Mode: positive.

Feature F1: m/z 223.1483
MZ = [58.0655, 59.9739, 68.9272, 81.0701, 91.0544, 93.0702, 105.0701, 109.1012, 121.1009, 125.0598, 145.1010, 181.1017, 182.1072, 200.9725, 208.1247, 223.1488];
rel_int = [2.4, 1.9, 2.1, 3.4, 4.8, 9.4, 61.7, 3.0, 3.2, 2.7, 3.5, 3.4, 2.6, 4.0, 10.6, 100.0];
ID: Composition C17H19+; not identified further. RT = 5.8 min.
Assigned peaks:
- 81.0701: C6H9+
- 91.0544: C7H7+
- 93.0702: C7H9+
- 105.0701: C8H9+
- 109.1012: C8H13+
- 121.1009: C9H13+
- 145.1010: C11H13+ (loss of C6H6)
- 181.1017: C14H13+ (loss of C3H6)
- 208.1247: C16H16+•
- 223.1488: C17H19+ precursor

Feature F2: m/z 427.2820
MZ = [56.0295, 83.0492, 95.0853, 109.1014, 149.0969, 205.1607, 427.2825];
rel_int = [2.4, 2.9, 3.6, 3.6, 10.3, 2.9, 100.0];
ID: methyl (3alpha)-3-hydroxy-12-oxocholan-24-oate, COC(=O)CCC(C)C1CCC2C3CCC4CC(O)CCC4(C)C3CC(=O)C12C or a close isomer (C25H40O4, [M+Na]+). Likely class: Steroids and steroid derivatives. This ion alone may not settle the call. RT = 6.2 min.
Assigned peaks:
- 83.0492: C5H7O+
- 95.0853: C7H11+
- 109.1014: C8H13+
- 149.0969: C10H13O+
- 427.2825: C25H40NaO4+ precursor

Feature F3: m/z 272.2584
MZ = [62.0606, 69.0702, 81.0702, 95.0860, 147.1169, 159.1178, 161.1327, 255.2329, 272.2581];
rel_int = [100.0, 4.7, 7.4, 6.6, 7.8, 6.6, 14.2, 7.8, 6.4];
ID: N-acylethanolamine; NAE 14:0; C16H33NO2; [M+H]+. RT = 6.5 min.
Assigned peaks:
- 62.0606: C2H8NO+
- 69.0702: C5H9+
- 81.0702: C6H9+
- 95.0860: C7H11+
- 147.1169: C11H15+
- 255.2329: C16H31O2+ (loss of NH3)
- 272.2581: C16H34NO2+ precursor

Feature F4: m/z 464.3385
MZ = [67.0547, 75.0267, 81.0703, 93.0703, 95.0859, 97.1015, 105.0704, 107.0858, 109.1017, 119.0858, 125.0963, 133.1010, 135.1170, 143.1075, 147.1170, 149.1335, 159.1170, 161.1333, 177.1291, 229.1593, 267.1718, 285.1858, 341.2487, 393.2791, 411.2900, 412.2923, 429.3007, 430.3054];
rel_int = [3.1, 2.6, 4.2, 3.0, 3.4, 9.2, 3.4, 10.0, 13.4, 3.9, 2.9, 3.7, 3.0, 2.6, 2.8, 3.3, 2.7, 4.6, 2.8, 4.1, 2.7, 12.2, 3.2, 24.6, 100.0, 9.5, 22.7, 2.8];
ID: C27H46NO5+; most likely C27H42O5 as [M+NH4]+. No structure assigned. Likely class: Steroids and steroid derivatives. RT = 5.6 min.
Assigned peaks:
- 81.0703: C6H9+
- 97.1015: C7H13+
- 107.0858: C8H11+
- 109.1017: C8H13+
- 161.1333: C12H17+
- 229.1593: C16H21O+
- 393.2791: C27H37O2+ (loss of H9NO3)
- 411.2900: C27H39O3+ (loss of 2 H2O + NH3)
- 429.3007: C27H41O4+ (loss of H2O + NH3)

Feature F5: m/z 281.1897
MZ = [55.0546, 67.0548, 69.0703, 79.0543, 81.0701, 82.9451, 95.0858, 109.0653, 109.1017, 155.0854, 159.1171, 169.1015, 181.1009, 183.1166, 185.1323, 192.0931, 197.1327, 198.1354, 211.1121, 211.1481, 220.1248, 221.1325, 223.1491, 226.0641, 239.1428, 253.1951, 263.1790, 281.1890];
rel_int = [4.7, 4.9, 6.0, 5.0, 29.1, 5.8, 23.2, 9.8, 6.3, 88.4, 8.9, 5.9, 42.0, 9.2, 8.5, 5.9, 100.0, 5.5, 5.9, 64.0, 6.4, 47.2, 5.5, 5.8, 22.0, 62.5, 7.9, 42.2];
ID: Composition C20H25O+; not identified further. Likely class: Prenol lipids. RT = 5.9 min.
Assigned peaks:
- 55.0546: C4H7+
- 67.0548: C5H7+
- 69.0703: C5H9+
- 79.0543: C6H7+
- 81.0701: C6H9+
- 95.0858: C7H11+
- 109.0653: C7H9O+
- 109.1017: C8H13+
- 155.0854: C12H11+
- 159.1171: C12H15+
- 169.1015: C13H13+
- 181.1009: C14H13+
- 183.1166: C14H15+ (loss of C6H10O)
- 185.1323: C14H17+ (loss of C6H8O)
- 197.1327: C15H17+ (loss of C5H8O)
- 211.1121: C15H15O+ (loss of C5H10)
- 211.1481: C16H19+ (loss of C4H6O)
- 221.1325: C17H17+ (loss of C3H8O)
- 223.1491: C17H19+ (loss of C3H6O)
- 239.1428: C17H19O+ (loss of C3H6)
- 253.1951: C19H25+ (loss of CO)
- 263.1790: C20H23+ (loss of H2O)
- 281.1890: C20H25O+ precursor

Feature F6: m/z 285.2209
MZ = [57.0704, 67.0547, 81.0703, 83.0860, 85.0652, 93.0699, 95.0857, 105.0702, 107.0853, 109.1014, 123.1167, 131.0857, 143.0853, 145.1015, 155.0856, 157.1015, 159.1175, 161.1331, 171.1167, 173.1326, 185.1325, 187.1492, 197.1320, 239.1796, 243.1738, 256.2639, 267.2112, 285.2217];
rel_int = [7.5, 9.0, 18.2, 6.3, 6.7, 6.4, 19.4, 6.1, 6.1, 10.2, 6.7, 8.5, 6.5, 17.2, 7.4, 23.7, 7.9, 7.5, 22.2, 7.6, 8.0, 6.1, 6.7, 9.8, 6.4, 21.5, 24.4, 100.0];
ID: Composition C20H29O+; not identified further. RT = 5.8 min.
Assigned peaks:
- 57.0704: C4H9+
- 67.0547: C5H7+
- 81.0703: C6H9+
- 83.0860: C6H11+
- 85.0652: C5H9O+
- 93.0699: C7H9+
- 95.0857: C7H11+
- 105.0702: C8H9+
- 107.0853: C8H11+
- 109.1014: C8H13+
- 123.1167: C9H15+
- 131.0857: C10H11+
- 143.0853: C11H11+
- 145.1015: C11H13+
- 155.0856: C12H11+
- 157.1015: C12H13+
- 159.1175: C12H15+
- 161.1331: C12H17+
- 171.1167: C13H15+
- 173.1326: C13H17+
- 185.1325: C14H17+
- 187.1492: C14H19+ (loss of C6H10O)
- 197.1320: C15H17+ (loss of C5H12O)
- 239.1796: C18H23+ (loss of C2H6O)
- 243.1738: C17H23O+ (loss of C3H6)
- 267.2112: C20H27+ (loss of H2O)
- 285.2217: C20H29O+ precursor

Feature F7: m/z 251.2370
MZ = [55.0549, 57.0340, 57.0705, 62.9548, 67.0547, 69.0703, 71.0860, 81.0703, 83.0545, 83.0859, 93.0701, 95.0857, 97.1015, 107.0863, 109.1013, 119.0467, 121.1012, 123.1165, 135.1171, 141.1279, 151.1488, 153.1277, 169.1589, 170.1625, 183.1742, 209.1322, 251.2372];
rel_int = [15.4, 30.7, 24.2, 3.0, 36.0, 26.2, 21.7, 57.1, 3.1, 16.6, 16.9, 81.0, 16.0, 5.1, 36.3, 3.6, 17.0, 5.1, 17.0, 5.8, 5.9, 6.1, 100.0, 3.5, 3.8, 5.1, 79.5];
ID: Composition C17H31O+; not identified further. RT = 6.9 min.
Assigned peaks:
- 55.0549: C4H7+
- 57.0340: C3H5O+
- 57.0705: C4H9+
- 67.0547: C5H7+
- 69.0703: C5H9+
- 71.0860: C5H11+
- 81.0703: C6H9+
- 83.0859: C6H11+
- 93.0701: C7H9+
- 95.0857: C7H11+
- 97.1015: C7H13+
- 107.0863: C8H11+
- 109.1013: C8H13+
- 121.1012: C9H13+
- 123.1165: C9H15+
- 135.1171: C10H15+
- 141.1279: C9H17O+
- 151.1488: C11H19+
- 153.1277: C10H17O+ (loss of C7H14)
- 169.1589: C11H21O+ (loss of C6H10)
- 251.2372: C17H31O+ precursor

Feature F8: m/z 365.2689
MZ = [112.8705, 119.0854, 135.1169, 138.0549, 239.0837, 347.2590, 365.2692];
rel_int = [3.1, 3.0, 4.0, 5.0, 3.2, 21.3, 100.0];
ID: Composition C22H37O4+; not identified further. RT = 6.5 min.
Structure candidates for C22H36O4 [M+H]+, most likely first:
- 9% CCCC12CCCC(O1)C1(C(=O)OC)CCCCCCCCCC2C1=O
- 5% 2,4-dihydroxy-6-pentadecylbenzoic acid, CCCCCCCCCCCCCCCc1cc(O)cc(O)c1C(=O)O
- 86% something else
Assigned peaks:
- 119.0854: C9H11+
- 135.1169: C10H15+
- 347.2590: C22H35O3+ (loss of H2O)
- 365.2692: C22H37O4+ precursor

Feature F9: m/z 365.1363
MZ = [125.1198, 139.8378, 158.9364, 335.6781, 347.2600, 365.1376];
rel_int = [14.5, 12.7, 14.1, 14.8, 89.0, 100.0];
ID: Unknown. RT = 6.6 min

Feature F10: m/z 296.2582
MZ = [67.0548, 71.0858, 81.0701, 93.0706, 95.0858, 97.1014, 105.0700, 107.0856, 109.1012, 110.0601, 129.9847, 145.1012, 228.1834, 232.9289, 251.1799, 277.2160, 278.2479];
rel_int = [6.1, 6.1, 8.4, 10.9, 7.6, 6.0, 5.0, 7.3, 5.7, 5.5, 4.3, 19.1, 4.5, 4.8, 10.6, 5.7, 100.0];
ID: Composition C18H34NO2+; not identified further. RT = 6.7 min.
Assigned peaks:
- 67.0548: C5H7+
- 71.0858: C5H11+
- 81.0701: C6H9+
- 93.0706: C7H9+
- 95.0858: C7H11+
- 97.1014: C7H13+
- 105.0700: C8H9+
- 107.0856: C8H11+
- 109.1012: C8H13+
- 110.0601: C6H8NO+
- 145.1012: C11H13+
- 278.2479: C18H32NO+ (loss of H2O)

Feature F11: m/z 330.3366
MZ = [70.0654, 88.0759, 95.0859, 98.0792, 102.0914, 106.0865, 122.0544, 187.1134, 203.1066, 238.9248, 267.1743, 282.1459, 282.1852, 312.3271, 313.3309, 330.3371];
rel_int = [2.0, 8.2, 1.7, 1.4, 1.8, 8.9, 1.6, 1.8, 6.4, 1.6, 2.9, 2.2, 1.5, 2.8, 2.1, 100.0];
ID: Composition C20H44NO2+; not identified further. RT = 6.3 min.
Assigned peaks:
- 70.0654: C4H8N+
- 88.0759: C4H10NO+
- 95.0859: C7H11+
- 102.0914: C5H12NO+
- 106.0865: C4H12NO2+
- 312.3271: C20H42NO+ (loss of H2O)
- 330.3371: C20H44NO2+ precursor

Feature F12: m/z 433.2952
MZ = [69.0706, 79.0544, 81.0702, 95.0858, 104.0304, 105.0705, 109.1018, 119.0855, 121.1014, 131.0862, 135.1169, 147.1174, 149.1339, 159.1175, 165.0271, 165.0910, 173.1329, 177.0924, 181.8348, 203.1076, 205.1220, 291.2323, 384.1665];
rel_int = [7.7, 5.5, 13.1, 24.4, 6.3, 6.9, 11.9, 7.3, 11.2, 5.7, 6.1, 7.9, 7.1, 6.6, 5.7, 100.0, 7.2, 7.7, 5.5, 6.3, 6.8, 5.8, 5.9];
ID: Composition C26H41O5+; not identified further. RT = 5.7 min.
Assigned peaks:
- 69.0706: C5H9+
- 79.0544: C6H7+
- 81.0702: C6H9+
- 95.0858: C7H11+
- 105.0705: C8H9+
- 109.1018: C8H13+
- 119.0855: C9H11+
- 121.1014: C9H13+
- 131.0862: C10H11+
- 135.1169: C10H15+
- 147.1174: C11H15+
- 159.1175: C12H15+
- 165.0910: C10H13O2+
- 173.1329: C13H17+
- 203.1076: C13H15O2+
- 205.1220: C13H17O2+
- 291.2323: C19H31O2+

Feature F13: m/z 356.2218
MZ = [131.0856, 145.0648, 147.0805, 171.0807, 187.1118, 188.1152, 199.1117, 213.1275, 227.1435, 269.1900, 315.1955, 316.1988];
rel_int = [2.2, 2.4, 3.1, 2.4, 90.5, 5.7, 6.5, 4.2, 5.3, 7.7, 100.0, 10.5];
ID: Ion formula probably C22H30NO3+. Likely class: Prenol lipids. RT = 6.1 min.
Assigned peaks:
- 187.1118: C13H15O+
- 199.1117: C14H15O+
- 213.1275: C15H17O+
- 227.1435: C16H19O+
- 269.1900: C19H25O+ (loss of C3H5NO2)
- 315.1955: C20H27O3+ (loss of C2H3N)

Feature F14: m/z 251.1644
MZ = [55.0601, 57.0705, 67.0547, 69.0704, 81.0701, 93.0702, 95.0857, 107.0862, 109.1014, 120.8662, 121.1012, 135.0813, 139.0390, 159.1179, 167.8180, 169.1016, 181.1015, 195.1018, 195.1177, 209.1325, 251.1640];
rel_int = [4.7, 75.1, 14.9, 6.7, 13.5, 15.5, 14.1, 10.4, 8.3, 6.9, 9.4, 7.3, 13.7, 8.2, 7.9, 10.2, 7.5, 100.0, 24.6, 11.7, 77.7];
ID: C15H23O3+; most likely C15H22O3 as [M+H]+. No structure assigned. RT = 5.7 min.
Structure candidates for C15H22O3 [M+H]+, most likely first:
- 20% 3,5-Di-Tert-Butyl-4-Hydroxybenzoic Acid, CC(C)(C)c1cc(C(=O)O)cc(C(C)(C)C)c1O
- 80% something else
Assigned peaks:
- 57.0705: C4H9+
- 67.0547: C5H7+
- 69.0704: C5H9+
- 81.0701: C6H9+
- 93.0702: C7H9+
- 95.0857: C7H11+
- 107.0862: C8H11+
- 109.1014: C8H13+
- 121.1012: C9H13+
- 135.0813: C9H11O+
- 139.0390: C7H7O3+
- 159.1179: C12H15+ (loss of C3H8O3)
- 169.1016: C13H13+ (loss of C2H10O3)
- 181.1015: C14H13+ (loss of CH10O3)
- 195.1018: C11H15O3+ (loss of C4H8)
- 251.1640: C15H23O3+ precursor

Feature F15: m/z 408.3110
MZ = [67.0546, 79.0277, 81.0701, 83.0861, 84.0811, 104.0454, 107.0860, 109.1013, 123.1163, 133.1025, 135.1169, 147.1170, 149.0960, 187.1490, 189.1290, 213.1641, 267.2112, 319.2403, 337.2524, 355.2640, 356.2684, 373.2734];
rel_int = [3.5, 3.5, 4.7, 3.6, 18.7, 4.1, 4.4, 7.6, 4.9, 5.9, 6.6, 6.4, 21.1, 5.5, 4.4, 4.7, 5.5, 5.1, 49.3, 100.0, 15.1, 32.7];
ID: C24H42NO4+; most likely C24H38O4 as [M+NH4]+. No structure assigned. Likely class: Steroids and steroid derivatives. RT = 5.9 min.
Structure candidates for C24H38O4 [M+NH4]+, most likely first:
- 22% 3a,7k-chenodeoxy-cholic-acid, CC(CCC(=O)O)C1CCC2C3C(=O)CC4CC(O)CCC4(C)C3CCC12C
- 10% CC(CCC(=O)O)C1CCC2C3CC(=O)C4CC(O)CCC4(C)C3CCC12C
- 9% Apocholic acid, CC(CCC(=O)O)C1CCC2=C3CCC4CC(O)CCC4(C)C3CC(O)C21C
- 59% something else
Assigned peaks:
- 81.0701: C6H9+
- 107.0860: C8H11+
- 109.1013: C8H13+
- 123.1163: C9H15+
- 135.1169: C10H15+
- 147.1170: C11H15+
- 149.0960: C10H13O+
- 187.1490: C14H19+
- 213.1641: C16H21+
- 337.2524: C24H33O+ (loss of H9NO3)
- 355.2640: C24H35O2+ (loss of 2 H2O + NH3)
- 373.2734: C24H37O3+ (loss of H2O + NH3)

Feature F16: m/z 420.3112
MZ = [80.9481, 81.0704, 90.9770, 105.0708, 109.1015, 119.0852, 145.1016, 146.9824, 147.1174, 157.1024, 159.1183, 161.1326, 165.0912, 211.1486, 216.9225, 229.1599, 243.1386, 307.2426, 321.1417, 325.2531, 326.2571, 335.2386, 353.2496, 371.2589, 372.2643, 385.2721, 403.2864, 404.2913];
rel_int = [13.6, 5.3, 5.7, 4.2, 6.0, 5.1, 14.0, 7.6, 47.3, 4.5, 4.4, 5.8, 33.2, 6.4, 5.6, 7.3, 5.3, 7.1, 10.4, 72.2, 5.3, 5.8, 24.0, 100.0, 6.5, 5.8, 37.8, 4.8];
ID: Composition C25H42NO4+; not identified further. Likely class: Steroids and steroid derivatives. RT = 6.5 min.
Assigned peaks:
- 81.0704: C6H9+
- 105.0708: C8H9+
- 109.1015: C8H13+
- 119.0852: C9H11+
- 145.1016: C11H13+
- 147.1174: C11H15+
- 157.1024: C12H13+
- 161.1326: C12H17+
- 165.0912: C10H13O2+
- 211.1486: C16H19+
- 229.1599: C16H21O+
- 307.2426: C23H31+
- 325.2531: C23H33O+ (loss of C2H9NO3)
- 335.2386: C24H31O+ (loss of CH11NO3)
- 371.2589: C24H35O3+ (loss of CH7NO)
- 403.2864: C25H39O4+ (loss of NH3)

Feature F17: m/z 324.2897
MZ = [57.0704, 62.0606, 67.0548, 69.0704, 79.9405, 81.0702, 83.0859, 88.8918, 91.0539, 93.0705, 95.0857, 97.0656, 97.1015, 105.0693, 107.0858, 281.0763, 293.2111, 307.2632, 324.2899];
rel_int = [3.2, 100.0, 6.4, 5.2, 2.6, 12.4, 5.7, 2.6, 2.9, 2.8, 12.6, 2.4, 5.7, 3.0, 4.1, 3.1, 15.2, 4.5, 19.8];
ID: NAE 18:2, C20H37NO2, [M+H]+; N-acylethanolamine by its class-specific fragments. RT = 7.0 min.
Assigned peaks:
- 62.0606: C2H8NO+
- 67.0548: C5H7+
- 69.0704: C5H9+
- 81.0702: C6H9+
- 83.0859: C6H11+
- 95.0857: C7H11+
- 97.1015: C7H13+
- 107.0858: C8H11+
- 307.2632: C20H35O2+ (loss of NH3)
- 324.2899: C20H38NO2+ precursor

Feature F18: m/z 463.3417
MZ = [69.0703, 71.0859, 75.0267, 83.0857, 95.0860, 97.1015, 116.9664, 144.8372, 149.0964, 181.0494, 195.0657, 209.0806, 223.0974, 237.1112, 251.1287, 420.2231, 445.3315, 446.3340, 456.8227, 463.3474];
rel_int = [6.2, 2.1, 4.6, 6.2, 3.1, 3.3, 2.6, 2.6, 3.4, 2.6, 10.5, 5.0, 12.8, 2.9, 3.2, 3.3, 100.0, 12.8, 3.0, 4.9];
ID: Ion formula probably C28H47O5+. RT = 5.8 min.
Assigned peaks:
- 69.0703: C5H9+
- 83.0857: C6H11+
- 195.0657: C10H11O4+
- 209.0806: C11H13O4+
- 223.0974: C12H15O4+
- 445.3315: C28H45O4+ (loss of H2O)
- 463.3474: C28H47O5+ precursor

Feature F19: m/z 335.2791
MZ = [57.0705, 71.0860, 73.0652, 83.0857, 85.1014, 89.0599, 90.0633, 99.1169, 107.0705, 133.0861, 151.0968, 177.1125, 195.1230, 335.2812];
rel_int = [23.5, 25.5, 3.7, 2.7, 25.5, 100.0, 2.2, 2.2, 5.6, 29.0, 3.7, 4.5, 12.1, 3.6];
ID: Composition C18H39O5+; not identified further. Likely class: Organooxygen compounds. RT = 6.3 min.
Assigned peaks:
- 57.0705: C4H9+
- 71.0860: C5H11+
- 85.1014: C6H13+
- 107.0705: C4H11O3+
- 195.1230: C8H19O5+
- 335.2812: C18H39O5+ precursor

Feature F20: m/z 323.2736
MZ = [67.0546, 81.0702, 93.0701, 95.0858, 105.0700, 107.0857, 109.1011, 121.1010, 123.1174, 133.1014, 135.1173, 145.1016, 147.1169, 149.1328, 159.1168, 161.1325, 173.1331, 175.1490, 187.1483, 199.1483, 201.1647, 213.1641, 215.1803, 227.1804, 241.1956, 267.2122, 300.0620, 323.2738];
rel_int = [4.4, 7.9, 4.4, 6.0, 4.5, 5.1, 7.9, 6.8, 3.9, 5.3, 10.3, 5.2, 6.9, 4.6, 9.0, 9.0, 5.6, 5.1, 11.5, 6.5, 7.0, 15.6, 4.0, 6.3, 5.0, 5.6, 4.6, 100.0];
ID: Composition C24H35+; not identified further. RT = 6.7 min.
Assigned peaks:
- 67.0546: C5H7+
- 81.0702: C6H9+
- 93.0701: C7H9+
- 95.0858: C7H11+
- 105.0700: C8H9+
- 107.0857: C8H11+
- 109.1011: C8H13+
- 121.1010: C9H13+
- 123.1174: C9H15+
- 133.1014: C10H13+
- 135.1173: C10H15+
- 145.1016: C11H13+
- 147.1169: C11H15+
- 149.1328: C11H17+
- 159.1168: C12H15+
- 161.1325: C12H17+
- 173.1331: C13H17+
- 175.1490: C13H19+
- 187.1483: C14H19+
- 199.1483: C15H19+
- 201.1647: C15H21+
- 213.1641: C16H21+
- 215.1803: C16H23+
- 227.1804: C17H23+ (loss of C7H12)
- 241.1956: C18H25+ (loss of C6H10)
- 267.2122: C20H27+ (loss of C4H8)
- 323.2738: C24H35+ precursor

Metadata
Species: Rattus norvegicus
Acquired on: Q Exactive
Study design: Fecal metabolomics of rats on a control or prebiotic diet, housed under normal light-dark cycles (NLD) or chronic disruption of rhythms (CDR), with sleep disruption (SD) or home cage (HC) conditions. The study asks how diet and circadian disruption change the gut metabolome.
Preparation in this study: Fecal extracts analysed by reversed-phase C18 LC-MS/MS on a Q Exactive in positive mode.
Treatment: prebiotic diet
Material: feces
Setting: chronic disruption of rhythms
Study: ONR Primary - Rat - fecal
Accession: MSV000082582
